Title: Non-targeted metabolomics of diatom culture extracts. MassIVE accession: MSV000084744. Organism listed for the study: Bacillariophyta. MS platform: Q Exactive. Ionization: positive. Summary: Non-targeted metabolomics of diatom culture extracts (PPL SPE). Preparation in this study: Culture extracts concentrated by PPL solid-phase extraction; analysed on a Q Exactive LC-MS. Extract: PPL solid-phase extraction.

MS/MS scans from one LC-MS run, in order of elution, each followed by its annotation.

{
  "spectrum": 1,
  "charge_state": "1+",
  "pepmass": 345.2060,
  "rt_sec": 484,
  "peaks": {"345.206": [1.00, "precursor"], "327.195": [0.35, "C21H27O3+ (loss of H2O)"], "309.184": 0.09, "271.133": [0.09, "C17H19O3+ (loss of C4H10O)"], "243.138": [0.07, "C16H19O2+"], "173.132": [0.16, "C13H17+"], "171.117": [0.07, "C13H15+"], "167.107": [0.23, "C10H15O2+"], "161.096": [0.06, "C11H13O+"], "149.096": 0.08, "147.080": [0.06, "C10H11O+"], "145.101": 0.07, "141.055": [0.07, "C7H9O3+"], "137.060": [0.07, "C8H9O2+"], "131.086": [0.06, "C10H11+"], "125.096": [0.07, "C8H13O+"], "121.101": 0.13, "119.086": [0.09, "C9H11+"], "109.065": [0.06, "C7H9O+"], "107.086": [0.12, "C8H11+"], "95.050": [0.07, "C6H7O+"], "83.050": [0.12, "C5H7O+"]}
}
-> The ion is C21H29O4+.

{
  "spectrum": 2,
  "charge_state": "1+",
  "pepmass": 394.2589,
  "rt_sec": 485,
  "peaks": {"377.233": [0.08, "C22H33O5+ (loss of NH3)"], "345.206": [1.00, "C21H29O4+ (loss of CH7NO)"], "327.195": [0.52, "C21H27O3+ (loss of CH9NO2)"], "309.185": [0.13, "C21H25O2+ (loss of CH11NO3)"], "271.169": 0.08, "271.133": 0.07, "255.174": 0.07, "245.153": [0.09, "C16H21O2+"], "173.132": [0.14, "C13H17+"], "171.117": [0.07, "C13H15+"], "167.107": [0.51, "C10H15O2+"], "149.096": 0.10, "145.101": 0.07, "133.101": 0.07, "121.101": 0.22, "119.086": [0.10, "C9H11+"], "113.060": [0.26, "C6H9O2+"], "107.086": [0.08, "C8H11+"], "95.050": [0.07, "C6H7O+"], "93.070": [0.08, "C7H9+"], "85.065": [0.08, "C5H9O+"], "83.050": [0.10, "C5H7O+"]}
}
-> The ion is C22H36NO5+.

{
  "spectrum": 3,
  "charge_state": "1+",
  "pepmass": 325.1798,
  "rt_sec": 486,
  "peaks": {"325.179": [0.84, "precursor"], "307.167": 0.36, "289.156": 0.34, "247.149": [0.38, "C19H19+ (loss of C2H6O3)"], "241.122": [0.32, "C16H17O2+ (loss of C5H8O)"], "233.117": [0.44, "C14H17O3+ (loss of C7H8)"], "223.148": [1.00, "C17H19+"], "223.113": [0.41, "C16H15O+"], "209.096": [0.64, "C15H13O+"], "207.117": [0.71, "C16H15+"], "205.122": [0.24, "C13H17O2+"], "205.098": 0.21, "195.117": [0.32, "C15H15+"], "177.091": [0.21, "C11H13O2+"], "173.096": [0.29, "C12H13O+"], "137.060": [0.44, "C8H9O2+"], "123.081": 0.33, "121.065": [0.22, "C8H9O+"], "109.065": [0.27, "C7H9O+"], "95.050": [0.23, "C6H7O+"], "85.029": [0.74, "C4H5O2+"], "83.050": [0.64, "C5H7O+"]}
}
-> The ion is C21H25O3+.

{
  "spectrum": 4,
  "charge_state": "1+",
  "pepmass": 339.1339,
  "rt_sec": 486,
  "peaks": {"339.132": [0.28, "precursor"], "321.123": [0.17, "C19H17N2O3+ (loss of H2O)"], "311.139": [0.31, "C18H19N2O3+ (loss of CO)"], "295.143": [0.27, "C18H19N2O2+ (loss of CO2)"], "293.128": [0.66, "C18H17N2O2+ (loss of CH2O2)"], "283.144": [0.24, "C17H19N2O2+ (loss of C2O2)"], "265.133": [0.16, "C17H17N2O+ (loss of C2H2O3)"], "255.149": [0.35, "C16H19N2O+ (loss of C3O3)"], "241.134": [0.16, "C15H17N2O+ (loss of C4H2O3)"], "205.097": [0.83, "C11H13N2O2+"], "204.089": [0.16, "C11H12N2O2+•"], "189.102": [0.37, "C11H13N2O+"], "177.102": [1.00, "C10H13N2O+"], "176.094": [0.60, "C10H12N2O+•"], "176.081": 0.13, "175.087": [0.26, "C10H11N2O+"], "135.044": [0.83, "C8H7O2+"], "123.081": 0.36, "121.101": 0.13, "107.049": [0.52, "C7H7O+"], "95.050": [0.13, "C6H7O+"], "79.055": [0.45, "C6H7+"]}
}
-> Likely formula C19H18N2O4 ([M+H]+, ion C19H19N2O4+).

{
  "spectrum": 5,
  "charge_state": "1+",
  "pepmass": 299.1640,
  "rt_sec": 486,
  "peaks": {"299.164": [0.80, "precursor"], "281.153": [0.72, "C19H21O2+ (loss of H2O)"], "253.158": [0.63, "C18H21O+ (loss of CH2O2)"], "239.143": [0.65, "C17H19O+ (loss of C2H4O2)"], "225.127": [0.36, "C16H17O+ (loss of C3H6O2)"], "215.106": [0.38, "C14H15O2+ (loss of C5H8O)"], "211.112": [0.57, "C15H15O+ (loss of C4H8O2)"], "197.096": [0.27, "C14H13O+"], "187.112": [1.00, "C13H15O+"], "173.096": [0.43, "C12H13O+"], "163.075": [0.40, "C10H11O2+"], "159.117": [0.55, "C12H15+"], "159.080": [0.30, "C11H11O+"], "157.101": [0.32, "C12H13+"], "147.080": [0.36, "C10H11O+"], "145.101": 0.31, "135.080": 0.45, "121.065": [0.26, "C8H9O+"], "119.086": [0.27, "C9H11+"], "107.086": [0.38, "C8H11+"], "93.070": [0.25, "C7H9+"], "83.050": [0.29, "C5H7O+"]}
}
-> The ion is C19H23O3+.

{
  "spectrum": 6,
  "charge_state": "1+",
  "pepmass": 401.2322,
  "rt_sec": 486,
  "peaks": {"285.185": [0.34, "C19H25O2+"], "205.122": [0.41, "C13H17O2+"], "201.127": [0.26, "C14H17O+"], "189.127": [0.50, "C13H17O+"], "183.117": [0.36, "C14H15+"], "173.132": [0.26, "C13H17+"], "171.117": [0.34, "C13H15+"], "153.091": [0.73, "C9H13O2+"], "149.096": 1.00, "147.080": [0.26, "C10H11O+"], "135.080": 0.33, "133.101": 0.33, "131.086": [0.35, "C10H11+"], "123.117": [0.83, "C9H15+"], "121.101": 0.54, "121.065": [0.40, "C8H9O+"], "119.086": [0.32, "C9H11+"], "111.081": [0.28, "C7H11O+"], "107.086": [0.47, "C8H11+"], "95.050": [0.64, "C6H7O+"], "93.070": [0.37, "C7H9+"], "81.070": [0.25, "C6H9+"]}
}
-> The ion is C24H33O5+.

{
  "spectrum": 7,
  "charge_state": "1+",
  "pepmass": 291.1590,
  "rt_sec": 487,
  "peaks": {"291.159": [0.25, "precursor"], "249.148": 0.04, "235.096": [0.13, "C13H15O4+ (loss of C4H8)"], "233.117": [0.70, "C14H17O3+ (loss of C3H6O)"], "231.138": 0.04, "191.107": [1.00, "C12H15O2+"], "189.127": 0.04, "177.055": [0.06, "C10H9O3+"], "175.075": [0.04, "C11H11O2+"], "173.096": [0.09, "C12H13O+"], "151.075": 0.04, "83.050": [0.55, "C5H7O+"]}
}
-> The ion is C17H23O4+.

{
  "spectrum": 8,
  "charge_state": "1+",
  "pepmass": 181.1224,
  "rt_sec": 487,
  "peaks": {"181.122": [0.64, "precursor"], "163.111": [1.00, "C11H15O+ (loss of H2O)"], "163.075": 0.13, "145.101": 0.09, "135.117": [0.08, "C10H15+ (loss of CH2O2)"], "135.080": 0.10, "125.060": [0.90, "C7H9O2+ (loss of C4H8)"], "123.081": 0.07, "121.101": 0.12, "121.065": [0.04, "C8H9O+ (loss of C3H8O)"], "107.086": [0.09, "C8H11+ (loss of C3H6O2)"], "97.065": [0.16, "C6H9O+ (loss of C5H8O)"], "95.050": [0.11, "C6H7O+ (loss of C5H10O)"], "93.070": [0.06, "C7H9+ (loss of C4H8O2)"], "83.050": [0.30, "C5H7O+ (loss of C6H10O)"], "81.070": 0.04, "79.055": [0.04, "C6H7+"]}
}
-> Likely formula C11H16O2 ([M+H]+, ion C11H17O2+).
Chance of each structure for C11H16O2 [M+H]+: 3-methyl-1-(7-oxabicyclo[2.2.1]heptan-2-yl)but-2-en-1-one, CC(C)=CC(=O)C1CC2CCC1O2: 0.10; 2,2-dimethyl-5,6,7,8-tetrahydro-3H-chromen-4-one, CC1(C)CC(=O)C2=C(CCCC2)O1: 0.06; CC(C)=CC(=O)CC1CCCC1=O (in silico): 0.03; other: 0.81

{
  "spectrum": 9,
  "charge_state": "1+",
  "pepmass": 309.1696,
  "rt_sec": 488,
  "peaks": {"291.158": 0.39, "277.143": [0.15, "C16H21O4+ (loss of CH4O)"], "273.148": [0.09, "C17H21O3+ (loss of 2 H2O)"], "235.132": 0.11, "233.117": [1.00, "C14H17O3+ (loss of C3H8O2)"], "191.107": [0.85, "C12H15O2+"], "175.112": [0.09, "C12H15O+"], "173.096": [0.09, "C12H13O+"], "161.096": [0.10, "C11H13O+"], "149.096": 0.14, "143.070": [0.11, "C7H11O3+"], "133.101": 0.10, "123.081": 0.19, "121.101": 0.14, "119.086": [0.10, "C9H11+"], "115.076": [0.20, "C6H11O2+"], "113.060": [0.09, "C6H9O2+"], "109.101": [0.11, "C8H13+"], "107.086": [0.11, "C8H11+"], "97.065": [0.17, "C6H9O+"], "93.070": [0.10, "C7H9+"], "83.050": [0.24, "C5H7O+"]}
}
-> The ion is C17H25O5+.

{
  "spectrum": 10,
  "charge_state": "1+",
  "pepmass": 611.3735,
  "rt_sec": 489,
  "peaks": {"309.185": [0.20, "C21H25O2+"], "291.174": [0.24, "C21H23O+"], "263.180": [0.29, "C20H23+"], "251.179": [0.21, "C19H23+"], "249.164": [0.20, "C19H21+"], "221.133": [0.24, "C17H17+"], "171.117": [0.19, "C13H15+"], "157.101": [0.21, "C12H13+"], "153.091": [0.40, "C9H13O2+"], "149.096": 0.55, "145.101": 0.22, "135.081": 0.26, "133.101": 1.00, "131.086": [0.21, "C10H11+"], "121.101": 0.27, "121.065": [0.18, "C8H9O+"], "119.086": [0.31, "C9H11+"], "111.081": [0.22, "C7H11O+"], "107.086": [0.30, "C8H11+"], "105.070": [0.19, "C8H9+"], "95.050": [0.22, "C6H7O+"], "93.070": [0.22, "C7H9+"]}
}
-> The ion is C40H51O5+. This ion alone may not settle the call.

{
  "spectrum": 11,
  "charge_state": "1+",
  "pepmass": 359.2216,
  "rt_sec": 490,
  "peaks": {"359.221": [1.00, "precursor"], "341.211": [0.37, "C22H29O3+ (loss of H2O)"], "327.195": 0.32, "309.184": [0.35, "C21H25O2+ (loss of CH6O2)"], "267.174": [0.61, "C19H23O+ (loss of C3H8O3)"], "225.127": [0.31, "C16H17O+"], "211.112": [0.31, "C15H15O+"], "199.112": [0.31, "C14H15O+"], "183.117": [0.37, "C14H15+"], "169.101": [0.30, "C13H13+"], "167.107": [0.31, "C10H15O2+"], "157.101": [0.33, "C12H13+"], "145.101": 0.31, "133.101": 0.31, "131.086": [0.32, "C10H11+"], "121.101": 0.59, "119.086": [0.37, "C9H11+"], "107.086": [0.38, "C8H11+"], "105.070": [0.37, "C8H9+"], "101.060": [0.65, "C5H9O2+"], "95.050": [0.40, "C6H7O+"], "93.070": [0.34, "C7H9+"]}
}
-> The ion is C22H31O4+.

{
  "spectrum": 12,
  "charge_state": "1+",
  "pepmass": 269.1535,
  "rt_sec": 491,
  "peaks": {"269.153": [0.52, "precursor"], "251.163": 0.26, "233.154": 0.36, "227.143": [1.00, "C16H19O+ (loss of C2H2O)"], "205.159": 0.19, "193.122": [0.16, "C12H17O2+ (loss of C6H4)"], "185.096": [0.32, "C13H13O+ (loss of C5H8O)"], "173.132": [0.18, "C13H17+ (loss of C5H4O2)"], "159.117": [0.16, "C12H15+"], "157.101": [0.17, "C12H13+"], "145.101": 0.16, "137.096": [0.19, "C9H13O+"], "123.081": 0.26, "121.101": 0.27, "119.086": [0.18, "C9H11+"], "113.060": [0.17, "C6H9O2+"], "109.102": [0.30, "C8H13+"], "109.065": [0.16, "C7H9O+"], "107.086": [0.24, "C8H11+"], "97.065": [0.16, "C6H9O+"], "95.086": [0.25, "C7H11+"], "81.070": [0.16, "C6H9+"]}
}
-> The ion is C18H21O2+.
